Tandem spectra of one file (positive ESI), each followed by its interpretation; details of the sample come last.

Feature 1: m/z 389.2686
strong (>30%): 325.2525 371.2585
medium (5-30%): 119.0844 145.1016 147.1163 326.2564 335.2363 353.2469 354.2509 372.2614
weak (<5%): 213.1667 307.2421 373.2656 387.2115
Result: The ion is C24H37O4+. Class: Steroids and steroid derivatives. (p = 1.00). It comes off at 3.9 min.
Peak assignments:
  119.0844 = C9H11+
  145.1016 = C11H13+
  147.1163 = C11H15+
  307.2421 = C23H31+
  325.2525 = C23H33O+
  335.2363 = C24H31O+
  353.2469 = C24H33O2+
  371.2585 = C24H35O3+

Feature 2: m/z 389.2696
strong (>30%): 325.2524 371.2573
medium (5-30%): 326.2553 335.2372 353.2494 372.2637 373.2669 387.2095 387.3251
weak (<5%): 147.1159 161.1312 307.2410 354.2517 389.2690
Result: The ion is C24H37O4+. Class: Steroids and steroid derivatives. (p = 1.00). It comes off at 4.0 min.
Peak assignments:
  147.1159 = C11H15+
  325.2524 = C23H33O+
  335.2372 = C24H31O+
  371.2573 = C24H35O3+
  372.2637 = C24H36O3+•
  389.2690 = C24H37O4+ precursor

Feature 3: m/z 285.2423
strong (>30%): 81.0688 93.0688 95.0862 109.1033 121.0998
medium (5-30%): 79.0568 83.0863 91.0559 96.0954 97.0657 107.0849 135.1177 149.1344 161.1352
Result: The ion is C17H33O3+. (p = 0.99). It comes off at 4.0 min.
Peak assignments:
  81.0688 = C6H9+
  83.0863 = C6H11+
  93.0688 = C7H9+
  95.0862 = C7H11+
  107.0849 = C8H11+
  121.0998 = C9H13+

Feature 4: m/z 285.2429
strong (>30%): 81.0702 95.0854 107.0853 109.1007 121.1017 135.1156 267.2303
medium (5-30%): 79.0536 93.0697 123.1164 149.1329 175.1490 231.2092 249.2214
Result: The ion is C17H33O3+. (p = 0.99). It comes off at 4.0 min.
Peak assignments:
  79.0536 = C6H7+
  81.0702 = C6H9+
  93.0697 = C7H9+
  95.0854 = C7H11+
  107.0853 = C8H11+
  109.1007 = C8H13+
  121.1017 = C9H13+
  123.1164 = C9H15+
  135.1156 = C10H15+
  149.1329 = C11H17+
  231.2092 = C17H27+
  249.2214 = C17H29O+
  267.2303 = C17H31O2+

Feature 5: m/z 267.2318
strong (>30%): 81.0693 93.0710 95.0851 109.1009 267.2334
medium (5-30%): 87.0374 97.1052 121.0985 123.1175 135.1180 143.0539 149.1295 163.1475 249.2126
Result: The ion is C17H31O2+. This ion alone may not settle the call. (p = 0.92). It comes off at 4.0 min.
Peak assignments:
  81.0693 = C6H9+
  95.0851 = C7H11+
  109.1009 = C8H13+
  123.1175 = C9H15+
  163.1475 = C12H19+
  267.2334 = C17H31O2+ precursor

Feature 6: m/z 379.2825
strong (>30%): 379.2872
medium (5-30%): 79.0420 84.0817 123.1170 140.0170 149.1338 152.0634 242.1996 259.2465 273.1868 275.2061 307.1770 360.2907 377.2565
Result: Unassigned. It comes off at 4.1 min.

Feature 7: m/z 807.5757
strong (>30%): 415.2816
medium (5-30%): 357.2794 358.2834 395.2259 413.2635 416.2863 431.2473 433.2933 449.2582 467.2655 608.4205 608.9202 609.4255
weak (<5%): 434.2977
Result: The ion is C48H80NaO8+. (p = 1.00). It comes off at 4.2 min.
Peak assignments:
  357.2794 = C24H37O2+
  413.2635 = C24H38NaO4+
  467.2655 = C25H39O8+

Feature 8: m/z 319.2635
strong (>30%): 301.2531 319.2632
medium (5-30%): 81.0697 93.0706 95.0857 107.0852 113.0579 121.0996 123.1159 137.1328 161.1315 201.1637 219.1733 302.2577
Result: The ion is C21H35O2+. (p = 1.00). It comes off at 4.2 min.
Candidates, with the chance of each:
  3alpha-hydroxy-5alpha-pregnan-20-one, CC(=O)C1CCC2C3CCC4CC(O)CCC4(C)C3CCC12C as [M+H]+ 24%
  CCCCCC(O)C=CC1C(O)CC2C=C(CCCCCO)CC21 as [M+H-H2O]+ 3%
  not listed 73%
Peak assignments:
  81.0697 = C6H9+
  93.0706 = C7H9+
  95.0857 = C7H11+
  107.0852 = C8H11+
  123.1159 = C9H15+
  137.1328 = C10H17+
  161.1315 = C12H17+
  201.1637 = C15H21+
  219.1733 = C15H23O+
  301.2531 = C21H33O+
  319.2632 = C21H35O2+ precursor

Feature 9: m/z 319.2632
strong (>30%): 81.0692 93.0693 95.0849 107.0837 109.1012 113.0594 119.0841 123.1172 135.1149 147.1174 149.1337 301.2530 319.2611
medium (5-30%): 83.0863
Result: The ion is C21H35O2+. (p = 1.00). It comes off at 4.3 min.
Peak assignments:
  81.0692 = C6H9+
  83.0863 = C6H11+
  93.0693 = C7H9+
  95.0849 = C7H11+
  109.1012 = C8H13+
  113.0594 = C6H9O2+
  119.0841 = C9H11+
  123.1172 = C9H15+
  147.1174 = C11H15+
  301.2530 = C21H33O+
  319.2611 = C21H35O2+ precursor

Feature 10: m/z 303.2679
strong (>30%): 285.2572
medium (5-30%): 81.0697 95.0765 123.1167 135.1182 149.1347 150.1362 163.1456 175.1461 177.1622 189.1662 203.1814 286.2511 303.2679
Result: The ion is C21H35O+. (p = 0.97). It comes off at 4.4 min.
Candidates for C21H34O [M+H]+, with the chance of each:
  CC12CCCC1C1CC=C3C(C)(C)C(O)CCC3(C)C1CC2 8%
  3beta-Hydroxypregn-5-ene, CCC1CCC2C3CC=C4CC(O)CCC4(C)C3CCC12C 6%
  C=C(C)C1CCC2C1CCC1C2CCC2CC(O)CCC21C 4%
  5alpha-pregnene-3beta-ol, C=CC1CCC2C3CCC4CC(O)CCC4(C)C3CCC12C 4%
  not listed 78%
Peak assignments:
  81.0697 = C6H9+
  123.1167 = C9H15+
  177.1622 = C13H21+
  285.2572 = C21H33+
  303.2679 = C21H35O+ precursor

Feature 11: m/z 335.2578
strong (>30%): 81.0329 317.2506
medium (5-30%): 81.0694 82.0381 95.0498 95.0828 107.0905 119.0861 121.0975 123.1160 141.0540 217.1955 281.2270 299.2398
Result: The ion is C21H35O3+. (p = 0.98). It comes off at 4.5 min.
Peak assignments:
  81.0329 = C5H5O+
  81.0694 = C6H9+
  95.0498 = C6H7O+
  119.0861 = C9H11+
  123.1160 = C9H15+
  141.0540 = C7H9O3+
  217.1955 = C16H25+
  281.2270 = C21H29+

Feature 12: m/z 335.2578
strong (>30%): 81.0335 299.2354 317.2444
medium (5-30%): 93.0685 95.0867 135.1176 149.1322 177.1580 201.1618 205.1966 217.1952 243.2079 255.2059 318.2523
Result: The ion is C21H35O3+. (p = 0.96). It comes off at 4.5 min.
Peak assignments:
  81.0335 = C5H5O+
  93.0685 = C7H9+
  149.1322 = C11H17+
  201.1618 = C15H21+
  217.1952 = C16H25+
  299.2354 = C21H31O+
  317.2444 = C21H33O2+
  318.2523 = C21H34O2+•

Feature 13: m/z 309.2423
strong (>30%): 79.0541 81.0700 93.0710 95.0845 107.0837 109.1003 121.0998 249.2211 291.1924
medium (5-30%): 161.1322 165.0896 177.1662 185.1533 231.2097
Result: The ion is C19H33O3+. (p = 0.98). It comes off at 4.6 min.
Peak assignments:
  79.0541 = C6H7+
  81.0700 = C6H9+
  95.0845 = C7H11+
  109.1003 = C8H13+
  121.0998 = C9H13+
  161.1322 = C12H17+
  165.0896 = C10H13O2+
  185.1533 = C11H21O2+
  231.2097 = C17H27+
  249.2211 = C17H29O+

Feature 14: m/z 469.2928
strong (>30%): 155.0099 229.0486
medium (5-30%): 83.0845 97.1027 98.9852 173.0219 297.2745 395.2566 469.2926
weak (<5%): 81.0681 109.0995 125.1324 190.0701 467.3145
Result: Lipid LPG O-16:1 (C22H45O8P, [M+H]+); chains and positions are not fixed. (p = 0.90). It comes off at 5.0 min.
Peak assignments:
  83.0845 = C6H11+
  155.0099 = C3H8O5P+
  395.2566 = C19H40O6P+
  469.2926 = C22H46O8P+ precursor

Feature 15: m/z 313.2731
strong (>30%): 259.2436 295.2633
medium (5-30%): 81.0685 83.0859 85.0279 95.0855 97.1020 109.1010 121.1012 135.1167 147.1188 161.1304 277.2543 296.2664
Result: The ion is C19H37O3+. (p = 0.95). It comes off at 5.1 min.
Peak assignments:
  81.0685 = C6H9+
  83.0859 = C6H11+
  85.0279 = C4H5O2+
  95.0855 = C7H11+
  97.1020 = C7H13+
  109.1010 = C8H13+
  121.1012 = C9H13+
  135.1167 = C10H15+
  295.2633 = C19H35O2+

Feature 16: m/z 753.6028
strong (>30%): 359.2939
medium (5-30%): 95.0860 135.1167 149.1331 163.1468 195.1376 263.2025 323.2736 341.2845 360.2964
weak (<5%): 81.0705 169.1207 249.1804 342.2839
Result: The ion is C48H81O6+. Class: Steroids and steroid derivatives. (p = 1.00). It comes off at 5.2 min.
Peak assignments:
  81.0705 = C6H9+
  95.0860 = C7H11+
  135.1167 = C10H15+
  149.1331 = C11H17+
  163.1468 = C12H19+
  169.1207 = C10H17O2+
  195.1376 = C12H19O2+
  323.2736 = C24H35+
  341.2845 = C24H37O+
  359.2939 = C24H39O2+

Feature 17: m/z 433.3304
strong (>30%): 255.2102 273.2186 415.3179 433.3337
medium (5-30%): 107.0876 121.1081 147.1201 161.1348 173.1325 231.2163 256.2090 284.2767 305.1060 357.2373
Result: The ion is C27H45O4+. (p = 0.99). It comes off at 5.3 min.
Candidates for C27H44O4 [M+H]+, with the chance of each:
  CC1COC(C2(O)OC3CC4C5CCC6CC(O)CCC6(C)C5CCC4(C)C3C2C)C1 19%
  CC1COC2(OC3CC4C5CCC6CC(O)CCC6(C)C5CCC4(C)C3C2C)C1CO 7%
  CC1COC2(OC3CC4C5CCC6CC(O)CCC6(C)C5CCC4(C)C3C2C)C(O)C1 7%
  CC(CO)CCC1OC2CC3C4CCC5CC(O)CCC5(C)C4CC(=O)C3(C)C2C1C 5%
  not listed 62%
Peak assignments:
  173.1325 = C13H17+
  255.2102 = C19H27+
  273.2186 = C19H29O+
  415.3179 = C27H43O3+
  433.3337 = C27H45O4+ precursor

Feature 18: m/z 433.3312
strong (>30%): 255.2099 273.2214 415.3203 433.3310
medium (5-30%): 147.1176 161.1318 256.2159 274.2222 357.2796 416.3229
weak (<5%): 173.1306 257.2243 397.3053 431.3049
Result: C27H45O4+; most likely C27H44O4 as [M+H]+. No structure assigned. (p = 0.95). It comes off at 5.3 min.
Peak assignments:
  161.1318 = C12H17+
  255.2099 = C19H27+
  257.2243 = C19H29+
  273.2214 = C19H29O+
  357.2796 = C24H37O2+
  415.3203 = C27H43O3+
  433.3310 = C27H45O4+ precursor

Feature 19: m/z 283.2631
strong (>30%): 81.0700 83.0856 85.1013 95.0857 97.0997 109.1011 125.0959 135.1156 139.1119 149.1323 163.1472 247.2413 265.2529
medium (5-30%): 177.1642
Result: The ion is C18H35O2+. (p = 1.00). It comes off at 5.4 min.
Peak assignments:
  81.0700 = C6H9+
  83.0856 = C6H11+
  85.1013 = C6H13+
  95.0857 = C7H11+
  97.0997 = C7H13+
  109.1011 = C8H13+
  125.0959 = C8H13O+
  135.1156 = C10H15+
  139.1119 = C9H15O+
  149.1323 = C11H17+
  247.2413 = C18H31+
  265.2529 = C18H33O+

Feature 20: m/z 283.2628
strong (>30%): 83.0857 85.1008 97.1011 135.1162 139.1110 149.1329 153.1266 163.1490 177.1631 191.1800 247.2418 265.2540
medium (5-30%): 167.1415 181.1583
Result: The ion is C18H35O2+. (p = 1.00). It comes off at 5.4 min.
Peak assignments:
  83.0857 = C6H11+
  85.1008 = C6H13+
  97.1011 = C7H13+
  135.1162 = C10H15+
  139.1110 = C9H15O+
  149.1329 = C11H17+
  153.1266 = C10H17O+
  167.1415 = C11H19O+
  181.1583 = C12H21O+
  247.2418 = C18H31+

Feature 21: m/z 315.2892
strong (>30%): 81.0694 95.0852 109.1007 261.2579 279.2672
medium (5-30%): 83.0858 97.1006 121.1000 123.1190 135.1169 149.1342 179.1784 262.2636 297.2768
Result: C19H39O3+; most likely C19H38O3 as [M+H]+. No structure assigned. (p = 0.95). It comes off at 5.5 min.
Peak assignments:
  81.0694 = C6H9+
  83.0858 = C6H11+
  95.0852 = C7H11+
  97.1006 = C7H13+
  109.1007 = C8H13+
  121.1000 = C9H13+
  135.1169 = C10H15+
  261.2579 = C19H33+
  279.2672 = C19H35O+
  297.2768 = C19H37O2+

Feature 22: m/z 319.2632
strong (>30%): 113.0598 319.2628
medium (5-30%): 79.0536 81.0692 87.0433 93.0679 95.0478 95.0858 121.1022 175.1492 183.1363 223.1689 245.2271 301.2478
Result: The ion is C21H35O2+. (p = 1.00). It comes off at 5.5 min.
Peak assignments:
  79.0536 = C6H7+
  81.0692 = C6H9+
  87.0433 = C4H7O2+
  95.0478 = C6H7O+
  95.0858 = C7H11+
  113.0598 = C6H9O2+
  183.1363 = C11H19O2+
  223.1689 = C14H23O2+
  245.2271 = C18H29+
  319.2628 = C21H35O2+ precursor

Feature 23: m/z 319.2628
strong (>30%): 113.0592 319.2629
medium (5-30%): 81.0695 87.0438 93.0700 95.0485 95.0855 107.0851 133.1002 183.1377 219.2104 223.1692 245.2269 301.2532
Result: The ion is C21H35O2+. (p = 1.00). It comes off at 5.6 min.
Peak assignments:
  81.0695 = C6H9+
  87.0438 = C4H7O2+
  93.0700 = C7H9+
  95.0485 = C6H7O+
  95.0855 = C7H11+
  107.0851 = C8H11+
  113.0592 = C6H9O2+
  133.1002 = C10H13+
  183.1377 = C11H19O2+
  219.2104 = C16H27+
  223.1692 = C14H23O2+
  245.2269 = C18H29+
  301.2532 = C21H33O+
  319.2629 = C21H35O2+ precursor

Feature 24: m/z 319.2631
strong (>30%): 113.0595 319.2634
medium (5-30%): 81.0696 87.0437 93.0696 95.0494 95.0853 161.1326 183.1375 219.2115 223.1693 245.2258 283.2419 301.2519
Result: The ion is C21H35O2+. (p = 1.00). It comes off at 5.6 min.
Peak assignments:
  81.0696 = C6H9+
  87.0437 = C4H7O2+
  93.0696 = C7H9+
  95.0494 = C6H7O+
  95.0853 = C7H11+
  113.0595 = C6H9O2+
  161.1326 = C12H17+
  183.1375 = C11H19O2+
  219.2115 = C16H27+
  223.1693 = C14H23O2+
  245.2258 = C18H29+
  283.2419 = C21H31+
  301.2519 = C21H33O+
  319.2634 = C21H35O2+ precursor

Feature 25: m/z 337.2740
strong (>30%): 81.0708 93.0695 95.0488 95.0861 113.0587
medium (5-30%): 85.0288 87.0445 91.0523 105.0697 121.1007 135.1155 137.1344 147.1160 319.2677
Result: The ion is C21H37O3+. (p = 0.99). It comes off at 5.6 min.
Candidates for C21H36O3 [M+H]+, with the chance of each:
  CCCCCC=CCC=CCCCCCC=CC(=O)CC(O)CO (in silico) 14%
  CCCCCCCCC=CC=C(C)C1CCCC(CC(=O)OC)O1 3%
  not listed 83%
Peak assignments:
  81.0708 = C6H9+
  85.0288 = C4H5O2+
  87.0445 = C4H7O2+
  93.0695 = C7H9+
  95.0488 = C6H7O+
  95.0861 = C7H11+
  105.0697 = C8H9+
  113.0587 = C6H9O2+
  121.1007 = C9H13+
  135.1155 = C10H15+
  147.1160 = C11H15+

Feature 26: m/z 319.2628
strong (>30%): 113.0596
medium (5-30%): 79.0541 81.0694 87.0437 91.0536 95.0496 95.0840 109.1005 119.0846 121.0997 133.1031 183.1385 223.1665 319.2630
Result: The ion is C21H35O2+. (p = 1.00). It comes off at 5.6 min.
Peak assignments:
  79.0541 = C6H7+
  81.0694 = C6H9+
  87.0437 = C4H7O2+
  91.0536 = C7H7+
  95.0496 = C6H7O+
  109.1005 = C8H13+
  113.0596 = C6H9O2+
  119.0846 = C9H11+
  121.0997 = C9H13+
  183.1385 = C11H19O2+
  319.2630 = C21H35O2+ precursor

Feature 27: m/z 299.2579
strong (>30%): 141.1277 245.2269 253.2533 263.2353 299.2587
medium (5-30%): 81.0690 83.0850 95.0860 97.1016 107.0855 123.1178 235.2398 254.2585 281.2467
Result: The ion is C18H35O3+. (p = 1.00). It comes off at 5.6 min.
Peak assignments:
  81.0690 = C6H9+
  83.0850 = C6H11+
  95.0860 = C7H11+
  97.1016 = C7H13+
  107.0855 = C8H11+
  141.1277 = C9H17O+
  235.2398 = C17H31+
  245.2269 = C18H29+
  253.2533 = C17H33O+
  263.2353 = C18H31O+
  281.2467 = C18H33O2+
  299.2587 = C18H35O3+ precursor

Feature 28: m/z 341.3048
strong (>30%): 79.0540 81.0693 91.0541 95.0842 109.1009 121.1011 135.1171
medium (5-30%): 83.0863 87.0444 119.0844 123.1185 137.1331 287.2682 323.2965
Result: The ion is C21H41O3+. (p = 1.00). It comes off at 5.6 min.
Peak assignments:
  79.0540 = C6H7+
  81.0693 = C6H9+
  83.0863 = C6H11+
  87.0444 = C4H7O2+
  91.0541 = C7H7+
  95.0842 = C7H11+
  109.1009 = C8H13+
  119.0844 = C9H11+
  121.1011 = C9H13+
  135.1171 = C10H15+
  137.1331 = C10H17+

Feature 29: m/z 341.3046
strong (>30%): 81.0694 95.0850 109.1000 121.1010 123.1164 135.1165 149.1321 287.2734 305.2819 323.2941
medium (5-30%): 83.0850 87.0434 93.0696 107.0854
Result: C21H41O3+; most likely C21H40O3 as [M+H]+. No structure assigned. (p = 0.98). It comes off at 5.7 min.
Candidates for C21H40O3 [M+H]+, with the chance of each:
  henicosa-12,15-diene-1,2,4-triol, CCCCCC=CCC=CCCCCCCCC(O)CC(O)CO 27%
  henicosa-12,15-diene-1,2,3-triol, CCCCCC=CCC=CCCCCCCCCC(O)C(O)CO 5%
  not listed 68%
Peak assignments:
  81.0694 = C6H9+
  83.0850 = C6H11+
  87.0434 = C4H7O2+
  93.0696 = C7H9+
  95.0850 = C7H11+
  107.0854 = C8H11+
  109.1000 = C8H13+
  121.1010 = C9H13+
  123.1164 = C9H15+
  135.1165 = C10H15+
  149.1321 = C11H17+
  287.2734 = C21H35+
  305.2819 = C21H37O+
  323.2941 = C21H39O2+

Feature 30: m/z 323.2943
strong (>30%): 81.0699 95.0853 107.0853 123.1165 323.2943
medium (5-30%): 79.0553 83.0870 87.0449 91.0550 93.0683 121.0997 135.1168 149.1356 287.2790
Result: The ion is C21H39O2+. (p = 1.00). It comes off at 5.7 min.
Peak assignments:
  81.0699 = C6H9+
  87.0449 = C4H7O2+
  91.0550 = C7H7+
  95.0853 = C7H11+
  107.0853 = C8H11+
  121.0997 = C9H13+
  123.1165 = C9H15+
  135.1168 = C10H15+
  323.2943 = C21H39O2+ precursor

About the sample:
Source: Homo sapiens
Acquired on: maXis
Study design: Fecal samples from a twin cohort were analysed by untargeted LC-MS to find non-invasive biomarkers of disease severity in non-alcoholic fatty liver disease. Healthy participants are compared with people with liver cirrhosis.
Clinical group: healthy
Extract: methanol-water (1:1)
Material: feces
Method: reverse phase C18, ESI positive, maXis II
Title: twin study
